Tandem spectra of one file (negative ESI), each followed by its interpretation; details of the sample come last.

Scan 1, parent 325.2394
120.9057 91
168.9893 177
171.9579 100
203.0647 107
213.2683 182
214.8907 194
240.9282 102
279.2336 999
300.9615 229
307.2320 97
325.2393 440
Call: Composition C19H33O4-; not identified further. Estimated probability 0.99. Elutes at 14.5 min. CE 28.
Peak assignments: 279.2336: C18H31O2- (loss of CH2O2); 325.2393: precursor

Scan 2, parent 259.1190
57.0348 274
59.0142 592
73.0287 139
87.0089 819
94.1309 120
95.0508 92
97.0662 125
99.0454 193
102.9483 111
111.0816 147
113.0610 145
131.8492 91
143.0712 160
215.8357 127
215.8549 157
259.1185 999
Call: Composition C12H19O6-; not identified further. Estimated probability 1.00. Elutes at 14.5 min. CE 28.
Peak assignments: 57.0348: C3H5O-; 59.0142: C2H3O2-; 73.0287: C3H5O2-; 87.0089: C3H3O3-; 95.0508: C6H7O-; 97.0662: C6H9O-; 99.0454: C5H7O2-; 111.0816: C7H11O-; 113.0610: C6H9O2-; 143.0712: C7H11O3-; 259.1185: precursor

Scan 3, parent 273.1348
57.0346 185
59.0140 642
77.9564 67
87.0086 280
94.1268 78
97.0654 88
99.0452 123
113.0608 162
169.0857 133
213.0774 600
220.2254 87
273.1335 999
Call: Composition C13H21O6-; not identified further. Estimated probability 1.00. Elutes at 14.5 min. CE 28.
Peak assignments: 57.0346: C3H5O-; 59.0140: C2H3O2-; 87.0086: C3H3O3-; 97.0654: C6H9O-; 99.0452: C5H7O2-; 113.0608: C6H9O2-; 213.0774: C10H13O5- (loss of C3H8O); 273.1335: precursor

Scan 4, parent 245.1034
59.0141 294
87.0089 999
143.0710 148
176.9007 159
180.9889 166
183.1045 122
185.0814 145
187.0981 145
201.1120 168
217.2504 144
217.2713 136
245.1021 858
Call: Composition C11H17O6-; not identified further. Estimated probability 1.00. Elutes at 14.5 min. CE 28.
Peak assignments: 59.0141: C2H3O2-; 87.0089: C3H3O3-; 143.0710: C7H11O3-; 185.0814: C9H13O4- (loss of C2H4O2); 187.0981: C9H15O4- (loss of C2H2O2); 245.1021: precursor

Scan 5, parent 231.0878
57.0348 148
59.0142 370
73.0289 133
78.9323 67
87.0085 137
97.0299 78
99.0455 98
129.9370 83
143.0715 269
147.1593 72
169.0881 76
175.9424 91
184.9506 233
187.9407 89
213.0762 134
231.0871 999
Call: Composition C10H15O6-; not identified further. Estimated probability 0.99. Elutes at 14.5 min. CE 28.
Peak assignments: 57.0348: C3H5O-; 59.0142: C2H3O2-; 73.0289: C3H5O2-; 87.0085: C3H3O3-; 97.0299: C5H5O2-; 99.0455: C5H7O2-; 143.0715: C7H11O3- (loss of C3H4O3); 169.0881: C9H13O3- (loss of CH2O3); 213.0762: C10H13O5- (loss of H2O); 231.0871: precursor

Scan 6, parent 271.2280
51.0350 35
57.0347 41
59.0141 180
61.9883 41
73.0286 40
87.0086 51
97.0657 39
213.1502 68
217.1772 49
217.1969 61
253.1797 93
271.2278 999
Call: Composition C16H31O3-; not identified further. Estimated probability 0.96. Elutes at 14.5 min. CE 28.
Peak assignments: 57.0347: C3H5O-; 59.0141: C2H3O2-; 87.0086: C3H3O3-; 97.0657: C6H9O-; 213.1502: C12H21O3- (loss of C4H10); 217.1969: C16H25- (loss of 3 H2O); 271.2278: precursor

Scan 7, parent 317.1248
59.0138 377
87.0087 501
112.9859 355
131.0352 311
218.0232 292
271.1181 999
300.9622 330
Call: Composition C14H21O8-; not identified further. Estimated probability 0.99. Elutes at 14.6 min. CE 28.
Peak assignments: 59.0138: C2H3O2-; 87.0087: C3H3O3-; 131.0352: C5H7O4-; 271.1181: C13H19O6- (loss of CH2O2)

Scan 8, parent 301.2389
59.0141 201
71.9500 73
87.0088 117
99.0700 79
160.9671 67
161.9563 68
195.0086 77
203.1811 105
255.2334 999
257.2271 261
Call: Composition C17H33O4-; not identified further. Estimated probability 1.00. Elutes at 14.6 min. CE 28.
Peak assignments: 59.0141: C2H3O2-; 87.0088: C3H3O3-; 203.1811: C15H23- (loss of C2H10O4); 255.2334: C16H31O2- (loss of CH2O2)

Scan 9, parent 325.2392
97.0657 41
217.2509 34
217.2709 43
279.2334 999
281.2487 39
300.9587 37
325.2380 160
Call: Composition C19H33O4-; not identified further. Estimated probability 0.99. Elutes at 14.6 min. CE 28.
Peak assignments: 97.0657: C6H9O-; 279.2334: C18H31O2- (loss of CH2O2); 325.2380: precursor

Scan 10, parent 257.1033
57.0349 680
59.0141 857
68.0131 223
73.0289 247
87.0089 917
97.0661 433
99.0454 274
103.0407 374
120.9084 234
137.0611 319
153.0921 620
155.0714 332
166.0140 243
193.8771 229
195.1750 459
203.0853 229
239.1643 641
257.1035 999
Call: Composition C12H17O6-; not identified further. Estimated probability 0.99. Elutes at 14.6 min. CE 28.
Peak assignments: 57.0349: C3H5O-; 59.0141: C2H3O2-; 73.0289: C3H5O2-; 87.0089: C3H3O3-; 97.0661: C6H9O-; 99.0454: C5H7O2-; 103.0407: C4H7O3-; 137.0611: C8H9O2-; 153.0921: C9H13O2-; 155.0714: C8H11O3-; 257.1035: precursor

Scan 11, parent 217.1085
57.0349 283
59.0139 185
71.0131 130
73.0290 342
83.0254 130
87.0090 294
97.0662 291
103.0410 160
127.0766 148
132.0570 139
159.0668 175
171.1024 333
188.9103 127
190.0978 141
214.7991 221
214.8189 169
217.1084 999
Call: Composition C10H17O5-; not identified further. Estimated probability 1.00. Elutes at 14.6 min. CE 28.
Peak assignments: 57.0349: C3H5O-; 59.0139: C2H3O2-; 71.0131: C3H3O2-; 73.0290: C3H5O2-; 87.0090: C3H3O3-; 97.0662: C6H9O-; 103.0410: C4H7O3-; 127.0766: C7H11O2- (loss of C3H6O3); 159.0668: C7H11O4- (loss of C3H6O); 171.1024: C9H15O3- (loss of CH2O2); 217.1084: precursor

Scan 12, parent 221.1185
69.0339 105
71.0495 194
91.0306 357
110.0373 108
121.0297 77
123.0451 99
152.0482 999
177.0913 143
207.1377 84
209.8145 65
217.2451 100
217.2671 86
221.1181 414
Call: Composition C13H17O3-; not identified further. Estimated probability 0.99. Elutes at 14.6 min. CE 28.
Peak assignments: 69.0339: C4H5O-; 71.0495: C4H7O-; 110.0373: C6H6O2-•; 121.0297: C7H5O2-; 123.0451: C7H7O2- (loss of C6H10O); 152.0482: C8H8O3-•; 221.1181: precursor

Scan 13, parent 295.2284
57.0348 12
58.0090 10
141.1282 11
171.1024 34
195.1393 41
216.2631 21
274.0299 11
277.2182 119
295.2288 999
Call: Composition C18H31O3-; not identified further. Class: Fatty Acyls. Estimated probability 1.00. Elutes at 14.6 min. CE 28.
Peak assignments: 57.0348: C3H5O-; 141.1282: C9H17O-; 171.1024: C9H15O3-; 195.1393: C12H19O2-; 277.2182: C18H29O2- (loss of H2O); 295.2288: precursor

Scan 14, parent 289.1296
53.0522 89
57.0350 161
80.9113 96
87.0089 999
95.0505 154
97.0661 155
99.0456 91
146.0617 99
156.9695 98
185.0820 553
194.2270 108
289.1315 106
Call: Composition C13H21O7-; not identified further. Estimated probability 0.97. Elutes at 14.7 min. CE 28.
Peak assignments: 57.0350: C3H5O-; 87.0089: C3H3O3-; 95.0505: C6H7O-; 97.0661: C6H9O-; 99.0456: C5H7O2-; 185.0820: C9H13O4-; 289.1315: precursor

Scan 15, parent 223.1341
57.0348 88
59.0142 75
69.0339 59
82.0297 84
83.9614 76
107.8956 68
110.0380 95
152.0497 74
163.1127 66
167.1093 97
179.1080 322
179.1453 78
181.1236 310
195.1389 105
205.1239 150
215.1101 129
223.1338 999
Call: Composition C13H19O3-; not identified further. Estimated probability 1.00. Elutes at 14.7 min. CE 28.
Peak assignments: 57.0348: C3H5O-; 59.0142: C2H3O2-; 69.0339: C4H5O-; 110.0380: C6H6O2-•; 163.1127: C11H15O- (loss of C2H4O2); 179.1080: C11H15O2- (loss of C2H4O); 179.1453: C12H19O- (loss of CO2); 181.1236: C11H17O2- (loss of C2H2O); 195.1389: C12H19O2- (loss of CO); 205.1239: C13H17O2- (loss of H2O); 223.1338: precursor

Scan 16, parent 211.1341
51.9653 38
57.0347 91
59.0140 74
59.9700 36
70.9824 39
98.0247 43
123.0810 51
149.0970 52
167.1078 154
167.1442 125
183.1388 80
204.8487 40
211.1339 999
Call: Likely formula C12H20O3 ([M-H]-, ion C12H19O3-). Estimated probability 0.93. Elutes at 14.7 min. CE 28.
Peak assignments: 57.0347: C3H5O-; 59.0140: C2H3O2-; 123.0810: C8H11O- (loss of C4H8O2); 149.0970: C10H13O- (loss of C2H6O2); 167.1078: C10H15O2- (loss of C2H4O); 167.1442: C11H19O- (loss of CO2); 183.1388: C11H19O2- (loss of CO); 211.1339: precursor

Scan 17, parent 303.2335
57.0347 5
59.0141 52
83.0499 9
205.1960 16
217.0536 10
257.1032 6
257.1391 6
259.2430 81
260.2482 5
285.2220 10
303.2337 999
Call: Likely formula C20H32O2 ([M-H]-, ion C20H31O2-). Estimated probability 0.96. Elutes at 14.7 min. CE 28.
Peak assignments: 57.0347: C3H5O-; 59.0141: C2H3O2-; 83.0499: C5H7O-; 205.1960: C15H25- (loss of C5H6O2); 259.2430: C19H31- (loss of CO2); 285.2220: C20H29O- (loss of H2O); 303.2337: precursor

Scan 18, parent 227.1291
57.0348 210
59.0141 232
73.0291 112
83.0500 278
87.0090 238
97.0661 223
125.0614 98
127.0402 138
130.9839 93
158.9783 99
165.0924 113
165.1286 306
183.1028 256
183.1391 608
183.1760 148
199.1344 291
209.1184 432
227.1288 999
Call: Composition C12H19O4-; not identified further. Estimated probability 1.00. Elutes at 14.7 min. CE 28.
Peak assignments: 57.0348: C3H5O-; 59.0141: C2H3O2-; 73.0291: C3H5O2-; 83.0500: C5H7O-; 87.0090: C3H3O3-; 97.0661: C6H9O-; 125.0614: C7H9O2-; 127.0402: C6H7O3-; 165.0924: C10H13O2- (loss of C2H6O2); 165.1286: C11H17O- (loss of CH2O3); 183.1028: C10H15O3- (loss of C2H4O); 183.1391: C11H19O2- (loss of CO2); 199.1344: C11H19O3- (loss of CO); 209.1184: C12H17O3- (loss of H2O); 227.1288: precursor

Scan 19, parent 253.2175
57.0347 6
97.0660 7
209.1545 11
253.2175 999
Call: Composition C16H29O2-; not identified further. Estimated probability 1.00. Elutes at 14.7 min. CE 28.
Peak assignments: 57.0347: C3H5O-; 97.0660: C6H9O-; 209.1545: C13H21O2- (loss of C3H8); 253.2175: precursor

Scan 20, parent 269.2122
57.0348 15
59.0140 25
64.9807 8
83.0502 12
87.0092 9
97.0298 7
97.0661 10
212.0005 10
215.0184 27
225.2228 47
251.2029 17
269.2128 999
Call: Composition C16H29O3-; not identified further. Class: Fatty Acyls. Estimated probability 1.00. Elutes at 14.7 min. CE 28.
Peak assignments: 57.0348: C3H5O-; 59.0140: C2H3O2-; 83.0502: C5H7O-; 87.0092: C3H3O3-; 97.0298: C5H5O2-; 97.0661: C6H9O-; 225.2228: C15H29O- (loss of CO2); 251.2029: C16H27O2- (loss of H2O); 269.2128: precursor

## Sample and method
Organism: Mus musculus
Acquired on: Thermo Q Exactive HF hybrid Orbitrap
Preparation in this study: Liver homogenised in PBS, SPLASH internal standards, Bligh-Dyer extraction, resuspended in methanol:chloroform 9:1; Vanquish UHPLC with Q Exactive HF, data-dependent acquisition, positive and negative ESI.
Medium: standard chow diet
Material: liver
Project: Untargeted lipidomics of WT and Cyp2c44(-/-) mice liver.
